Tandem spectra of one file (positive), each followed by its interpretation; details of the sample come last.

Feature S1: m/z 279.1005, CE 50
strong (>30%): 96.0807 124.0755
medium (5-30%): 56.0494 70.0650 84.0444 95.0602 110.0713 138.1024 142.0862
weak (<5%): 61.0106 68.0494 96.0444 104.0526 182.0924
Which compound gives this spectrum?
Likely formula C10H18N2O5S ([M+H]+, ion C10H19N2O5S+). Likely class: Carboxylic acids and derivatives. Confidence 0.92. It comes off at 9.5 min.
Candidates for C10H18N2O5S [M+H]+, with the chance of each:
- Met-Glu, CSCCC(N)C(=O)NC(CCC(=O)O)C(=O)O: 0.11
- gamma-Glutamylmethionine, CSCCC(NC(=O)CCC(N)C(=O)O)C(=O)O: 0.05
- something else: 0.84
Peaks:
- 56.0494 = C3H6N+
- 70.0650 = C4H8N+
- 84.0444 = C4H6NO+
- 95.0602 = C5H7N2+
- 96.0444 = C5H6NO+
- 96.0807 = C6H10N+
- 124.0755 = C7H10NO+
- 142.0862 = C7H12NO2+

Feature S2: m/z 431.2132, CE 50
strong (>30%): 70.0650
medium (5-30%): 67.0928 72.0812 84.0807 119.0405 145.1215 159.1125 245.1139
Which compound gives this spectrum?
Likely formula C18H30N4O8 ([M+H]+, ion C18H31N4O8+). Confidence 0.99. It comes off at 9.5 min.
Candidates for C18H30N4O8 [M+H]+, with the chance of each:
- CC(C)C(NC(=O)C(N)CO)C(=O)N1CCCC1C(=O)NC(CCC(=O)O)C(=O)O (in silico): 0.15
- something else: 0.85
Peaks:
- 70.0650 = C4H8N+
- 72.0812 = C4H10N+
- 84.0807 = C5H10N+
- 145.1215 = C8H17O2+
- 159.1125 = C7H15N2O2+
- 245.1139 = C10H17N2O5+

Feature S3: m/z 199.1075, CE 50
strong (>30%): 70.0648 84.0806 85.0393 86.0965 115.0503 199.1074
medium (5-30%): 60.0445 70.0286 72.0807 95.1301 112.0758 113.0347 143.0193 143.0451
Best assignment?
Composition C9H15N2O3+; not identified further. Confidence 1.00. It comes off at 9.5 min.
Peaks:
- 60.0445 = C2H6NO+
- 70.0286 = C3H4NO+
- 70.0648 = C4H8N+
- 72.0807 = C4H10N+
- 84.0806 = C5H10N+
- 85.0393 = C3H5N2O+
- 86.0965 = C5H12N+
- 112.0758 = C6H10NO+ (C3H5NO2 lost)
- 113.0347 = C4H5N2O2+ (C5H10O lost)
- 115.0503 = C4H7N2O2+ (C5H8O lost)
- 143.0451 = C5H7N2O3+ (C4H8 lost)
- 199.1074 = C9H15N2O3+ precursor

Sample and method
Organism: Escherichia coli
MS platform: Thermo Orbitrap Exploris 240
Treatment: untreated growth control
Time: 2 h
Material: culture supernatant
Strain: clinical isolate
This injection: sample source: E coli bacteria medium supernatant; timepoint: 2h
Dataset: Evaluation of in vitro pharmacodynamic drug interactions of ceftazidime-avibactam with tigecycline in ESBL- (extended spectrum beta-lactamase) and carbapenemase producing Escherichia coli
